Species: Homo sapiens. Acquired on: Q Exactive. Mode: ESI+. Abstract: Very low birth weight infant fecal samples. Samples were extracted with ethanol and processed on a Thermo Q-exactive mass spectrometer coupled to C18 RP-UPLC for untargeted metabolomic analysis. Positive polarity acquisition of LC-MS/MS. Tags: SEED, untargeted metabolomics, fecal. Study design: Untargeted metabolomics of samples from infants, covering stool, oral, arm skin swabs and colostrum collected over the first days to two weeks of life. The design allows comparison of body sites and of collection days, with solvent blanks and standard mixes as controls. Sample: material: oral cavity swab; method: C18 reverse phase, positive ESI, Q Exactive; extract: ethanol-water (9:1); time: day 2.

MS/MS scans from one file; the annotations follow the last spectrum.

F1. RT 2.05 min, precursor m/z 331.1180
MAJOR, > 50 %: m/z 137.060 [C8H9O2+], 149.060 [C9H9O2+], 151.039 [C8H7O3+], 151.075 [C9H11O2+]
MODERATE, 15–50 %: m/z 85.029 [C4H5O2+], 95.049 [C6H7O+], 99.044 [C5H7O2+], 109.065 [C7H9O+], 123.080, 125.060 [C7H9O2+], 127.075 [C7H11O2+], 161.060 [C10H9O2+], 181.049 [C9H9O4+], 189.091 [C12H13O2+], 207.065 [C11H11O4+], 209.117, 253.086 [C16H13O3+], 331.117 [precursor]
F2. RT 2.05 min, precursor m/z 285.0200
MAJOR, > 50 %: m/z 156.012 [C6H6NO2S+]
MODERATE, 15–50 %: m/z 92.050 [C6H6N+], 108.044 [C6H6NO+], 141.091
MINOR, ≤ 15 %: m/z 68.050 [C4H6N+], 70.065, 81.070, 95.086, 99.044, 109.048, 110.060 [C6H8NO+], 112.087, 123.080, 129.055, 130.017 [C4H5ClN3+], 157.015, 285.020 [precursor]
F3. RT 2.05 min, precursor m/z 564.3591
MAJOR, > 50 %: m/z 89.060 [C4H9O2+], 133.086 [C6H13O3+]
MINOR, ≤ 15 %: m/z 87.044 [C4H7O2+], 90.063, 131.070 [C6H11O3+], 134.089, 167.071, 169.122, 177.112 [C8H17O4+], 181.050, 221.140 [C10H21O5+], 323.147, 547.332 [C24H51O13+]
F4. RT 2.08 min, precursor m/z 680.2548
MAJOR, > 50 %: m/z 181.050 [C9H9O4+]
MODERATE, 15–50 %: m/z 137.060 [C8H9O2+], 151.039 [C8H7O3+]
MINOR, ≤ 15 %: m/z 81.034, 155.070, 167.070 [C9H11O3+], 169.050, 182.053, 199.060 [C9H11O5+], 313.091, 325.092 [C15H17O8+], 343.103 [C15H19O9+]
F5. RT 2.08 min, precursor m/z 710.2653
MAJOR, > 50 %: m/z 181.050 [C9H9O4+]
MODERATE, 15–50 %: m/z 167.070 [C9H11O3+]
MINOR, ≤ 15 %: m/z 137.060 [C8H9O2+], 155.070, 182.053, 199.060 [C9H11O5+], 303.122, 325.092 [C15H17O8+], 343.103 [C15H19O9+]
F6. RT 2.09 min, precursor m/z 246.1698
MAJOR, > 50 %: m/z 97.101 [C7H13+], 125.096 [C8H13O+], 189.112 [C9H17O4+], 211.133 [C12H19O3+]
MODERATE, 15–50 %: m/z 55.055 [C4H7+], 83.086 [C6H11+], 95.086 [C7H11+], 107.086 [C8H11+], 125.060 [C7H9O2+], 171.102 [C9H15O3+], 193.122 [C12H17O2+], 212.136, 227.128
MINOR, ≤ 15 %: m/z 57.034 [C3H5O+], 67.055 [C5H7+], 81.070 [C6H9+], 126.100, 165.128 [C11H17O+]
F7. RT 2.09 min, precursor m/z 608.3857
MAJOR, > 50 %: m/z 89.060 [C4H9O2+], 133.086 [C6H13O3+]
MINOR, ≤ 15 %: m/z 87.044 [C4H7O2+], 90.063, 131.070, 134.089, 175.097, 177.112 [C8H17O4+], 221.139 [C10H21O5+]
F8. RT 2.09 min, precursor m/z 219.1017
MAJOR, > 50 %: m/z 189.091 [C12H13O2+], 219.102 [precursor]
MODERATE, 15–50 %: m/z 131.086 [C10H11+], 144.138, 157.065 [C11H9O+], 159.081 [C11H11O+], 174.068 [C11H10O2+•], 201.091 [C13H13O2+]
MINOR, ≤ 15 %: m/z 129.070 [C10H9+], 141.070 [C11H9+], 158.072, 169.065 [C12H9O+], 170.072, 175.075 [C11H11O2+], 186.068 [C12H10O2+•], 190.094, 191.107 [C12H15O2+], 202.095
F9. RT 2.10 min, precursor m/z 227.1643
MAJOR, > 50 %: m/z 109.101 [C8H13+], 151.112 [C10H15O+]
MODERATE, 15–50 %: m/z 71.049 [C4H7O+], 99.044 [C5H7O2+], 99.080 [C6H11O+], 123.080, 127.112 [C8H15O+], 209.154 [C13H21O2+]
MINOR, ≤ 15 %: m/z 93.070 [C7H9+], 107.086 [C8H11+], 121.101 [C9H13+], 125.096 [C8H13O+], 127.075 [C7H11O2+], 133.101 [C10H13+], 149.133 [C11H17+], 169.122 [C10H17O2+], 173.132 [C13H17+], 191.143 [C13H19O+]
F10. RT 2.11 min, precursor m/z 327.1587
MAJOR, > 50 %: m/z 137.060 [C8H9O2+], 163.076 [C10H11O2+]
MODERATE, 15–50 %: m/z 133.065 [C9H9O+], 151.075 [C9H11O2+]
MINOR, ≤ 15 %: m/z 89.060, 103.054 [C8H7+], 121.065 [C8H9O+], 131.049 [C9H7O+], 134.068, 135.081 [C9H11O+], 138.063, 145.065 [C10H9O+], 157.065, 164.079, 175.075, 263.106 [C18H15O2+], 295.132 [C19H19O3+], 327.159 [precursor]
F11. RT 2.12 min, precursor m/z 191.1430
MAJOR, > 50 %: m/z 133.101 [C10H13+], 173.133 [C13H17+], 191.143 [precursor]
MODERATE, 15–50 %: m/z 69.070 [C5H9+], 105.070 [C8H9+], 107.086 [C8H11+], 109.101 [C8H13+], 119.086 [C9H11+], 121.101 [C9H13+], 131.086 [C10H11+], 135.080 [C9H11O+], 145.101 [C11H13+], 147.117 [C11H15+], 149.096 [C10H13O+], 149.133 [C11H17+]
MINOR, ≤ 15 %: m/z 93.070 [C7H9+], 95.086 [C7H11+], 174.136
F12. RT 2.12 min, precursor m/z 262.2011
MAJOR, > 50 %: m/z 109.101 [C8H13+], 127.112 [C8H15O+], 209.154 [C13H21O2+], 227.164 [C13H23O3+]
MODERATE, 15–50 %: m/z 71.049 [C4H7O+], 123.080, 151.112 [C10H15O+], 191.143 [C13H19O+], 228.168
MINOR, ≤ 15 %: m/z 85.065 [C5H9O+], 99.044 [C5H7O2+], 99.080 [C6H11O+], 127.075 [C7H11O2+], 133.101 [C10H13+], 149.133 [C11H17+], 169.122 [C10H17O2+], 173.133 [C13H17+], 210.157
F13. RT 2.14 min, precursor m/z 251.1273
MAJOR, > 50 %: m/z 109.065 [C7H9O+], 123.080, 173.096 [C12H13O+], 233.117 [C14H17O3+], 251.127 [precursor]
MODERATE, 15–50 %: m/z 85.065 [C5H9O+], 93.070 [C7H9+], 99.044 [C5H7O2+], 123.044 [C7H7O2+], 133.101 [C10H13+], 141.091 [C8H13O2+], 145.065 [C10H9O+], 145.101 [C11H13+], 151.076 [C9H11O2+], 169.086 [C9H13O3+], 175.076 [C11H11O2+], 191.107 [C12H15O2+], 201.091 [C13H13O2+]
F14. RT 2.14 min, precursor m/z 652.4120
MAJOR, > 50 %: m/z 89.060 [C4H9O2+], 133.086 [C6H13O3+]
MODERATE, 15–50 %: m/z 177.112 [C8H17O4+]
MINOR, ≤ 15 %: m/z 73.065 [C4H9O+], 87.044 [C4H7O2+], 90.063, 131.070 [C6H11O3+], 134.089, 175.097 [C8H15O4+]
F15. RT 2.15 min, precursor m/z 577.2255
MAJOR, > 50 %: m/z 577.226 [precursor]
MODERATE, 15–50 %: m/z 151.039 [C8H7O3+]
MINOR, ≤ 15 %: m/z 57.034 [C3H5O+], 90.055, 127.039 [C6H7O3+], 163.112 [C11H15O+], 167.071 [C9H11O3+], 169.050 [C8H9O4+], 181.050 [C9H9O4+], 181.122 [C11H17O2+], 191.107 [C12H15O2+], 211.097 [C11H15O4+], 227.128 [C12H19O4+], 234.134, 243.083, 267.156 [C13H24NaO4+], 316.059 [C16H12O7+•], 445.181 [C22H30NaO8+]
F16. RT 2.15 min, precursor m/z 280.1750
MAJOR, > 50 %: m/z 125.096 [C8H13O+], 189.112 [C9H17O4+], 227.128 [C12H19O4+], 245.138 [C12H21O5+]
MODERATE, 15–50 %: m/z 97.101 [C7H13+], 171.102 [C9H15O3+]
MINOR, ≤ 15 %: m/z 55.055 [C4H7+], 67.055 [C5H7+], 83.086 [C6H11+], 99.044 [C5H7O2+], 107.086 [C8H11+], 126.099, 135.080 [C9H11O+], 143.107 [C8H15O2+], 153.091 [C9H13O2+], 190.115, 228.131, 246.142
F17. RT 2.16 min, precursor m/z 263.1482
MAJOR, > 50 %: m/z 97.101 [C7H13+], 125.096 [C8H13O+], 189.112 [C9H17O4+], 227.128 [C12H19O4+]
MODERATE, 15–50 %: m/z 83.086 [C6H11+], 107.085 [C8H11+], 171.101 [C9H15O3+], 209.154, 227.162, 245.138 [C12H21O5+]
MINOR, ≤ 15 %: m/z 55.055 [C4H7+], 67.055 [C5H7+], 85.065, 99.044, 135.080 [C9H11O+], 151.112, 153.091 [C9H13O2+], 228.131
F18. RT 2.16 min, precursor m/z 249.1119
MAJOR, > 50 %: m/z 249.112 [precursor]
MODERATE, 15–50 %: m/z 159.081 [C11H11O+], 187.075 [C12H11O2+]
MINOR, ≤ 15 %: m/z 99.080 [C6H11O+], 107.086 [C8H11+], 129.070 [C10H9+], 131.086 [C10H11+], 135.081 [C9H11O+], 145.101 [C11H13+], 161.096 [C11H13O+], 171.081 [C12H11O+], 171.117 [C13H15+], 173.096 [C12H13O+], 189.091 [C12H13O2+], 189.127, 204.078 [C12H12O3+•], 231.102 [C14H15O3+], 231.137
F19. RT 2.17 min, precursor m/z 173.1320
MAJOR, > 50 %: m/z 173.133 [precursor]
MODERATE, 15–50 %: m/z 87.044, 95.085 [C7H11+], 117.070 [C9H9+], 131.086 [C10H11+], 145.065, 145.101 [C11H13+]
MINOR, ≤ 15 %: m/z 56.965, 67.055 [C5H7+], 81.070 [C6H9+], 109.101 [C8H13+], 115.054 [C9H7+], 127.075, 132.089, 142.064, 150.014, 151.070, 158.109 [C12H14+•]
F20. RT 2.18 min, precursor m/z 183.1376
MAJOR, > 50 %: m/z 95.086 [C7H11+], 123.117 [C9H15+]
MODERATE, 15–50 %: m/z 71.049 [C4H7O+], 89.060, 123.080, 125.096 [C8H13O+], 141.127 [C9H17O+]
MINOR, ≤ 15 %: m/z 81.070 [C6H9+], 95.049 [C6H7O+], 107.086 [C8H11+], 121.101 [C9H13+], 123.044, 124.120, 125.060 [C7H9O2+], 137.096 [C9H13O+], 165.091, 165.127 [C11H17O+], 183.138 [precursor]

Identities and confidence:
F1 (331.1180): Likely formula C18H18O6 ([M+H]+, ion C18H19O6+).
Candidates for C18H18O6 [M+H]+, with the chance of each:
- COc1ccc(C2COc3c(C)c(O)c(C)c(O)c3C2=O)c(O)c1: 6%
- COc1ccc2c(c1)OCC(c1ccc(OC)c(OC)c1O)C2=O: 4%
- not listed: 90%
F2 (285.0200): [M+H]+ of C10H9ClN4O2S. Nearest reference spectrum Sulfachloropyridazine, Nc1ccc(S(=O)(=O)Nc2ccc(Cl)nn2)cc1; the fit is partial, so an isomer is as likely. Could also be Sulfaclozine (Nc1ccc(S(=O)(=O)Nc2cncc(Cl)n2)cc1). Compound class: Benzene and substituted derivatives.
F3 (564.3591): [M+NH4]+ of C24H50O13. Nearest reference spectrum dodecaethylene glycol, OCCOCCOCCOCCOCCOCCOCCOCCOCCOCCOCCOCCO; the fit is partial, so an isomer is as likely. (Organic oxygen compounds / Organooxygen compounds)
F4 (680.2548): Likely formula C32H38O15 ([M+NH4]+, ion C32H42NO15+).
F5 (710.2653): Likely formula C33H40O16 ([M+NH4]+, ion C33H44NO16+). Likely class: Tannins.
F6 (246.1698): Likely formula C12H20O4 ([M+NH4]+, ion C12H24NO4+).
F7 (608.3857): Formula C26H54O14, ion [M+NH4]+. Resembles HO-PEG13-OH (OCCOCCOCCOCCOCCOCCOCCOCCOCCOCCOCCOCCOCCO) but not peak for peak; possibly an isomer.
F8 (219.1017): Composition C13H15O3+; not identified further.
Candidates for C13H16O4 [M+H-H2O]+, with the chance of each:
- COc1cc(C2OCC3COCC32)ccc1O: 7%
- COc1cc(C23COCC2COC3)ccc1O: 3%
- not listed: 90%
F9 (227.1643): Composition C13H23O3+; not identified further.
F10 (327.1587): Composition C20H23O4+; not identified further.
Candidates, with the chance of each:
- Secoisolariciresinol, COc1cc(CC(CO)C(CO)Cc2ccc(O)c(OC)c2)ccc1O as [M+H-2H2O]+: 30%
- COc1ccc2c(c1)CC(C1COc3ccc(OC)cc3C1)CO2 as [M+H]+: 3%
- not listed: 67%
F11 (191.1430): Composition C13H19O+; not identified further.
F12 (262.2011): Likely formula C13H24O4 ([M+NH4]+, ion C13H28NO4+).
Candidates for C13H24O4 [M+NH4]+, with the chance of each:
- CC(=O)CCC(O)C1(C)CCC(C(C)(C)O)O1: 11%
- not listed: 89%
F13 (251.1273): Composition C14H19O4+; not identified further.
F14 (652.4120): Tentative: HO-PEG14-OH (C28H58O15, [M+NH4]+), OCCOCCOCCOCCOCCOCCOCCOCCOCCOCCOCCOCCOCCOCCO, or a close isomer.
F15 (577.2255): Likely formula C27H38O12 ([M+Na]+, ion C27H38NaO12+).
Candidates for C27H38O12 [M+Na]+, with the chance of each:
- Ssioriside, COc1cc(CC(CO)C(COC2OCC(O)C(O)C2O)Cc2cc(OC)c(O)c(OC)c2)cc(OC)c1O: 33%
- not listed: 67%
F16 (280.1750): Likely formula C12H22O6 ([M+NH4]+, ion C12H26NO6+).
F17 (263.1482): Level 3: C12H22O6 | [M+H]+ | MG 9:1;O2 or isomer. Compound class: monoacylglycerol.
F18 (249.1119): Composition C14H17O4+; not identified further.
F19 (173.1320): Composition C13H17+; not identified further.
F20 (183.1376): Composition C11H19O2+; not identified further.
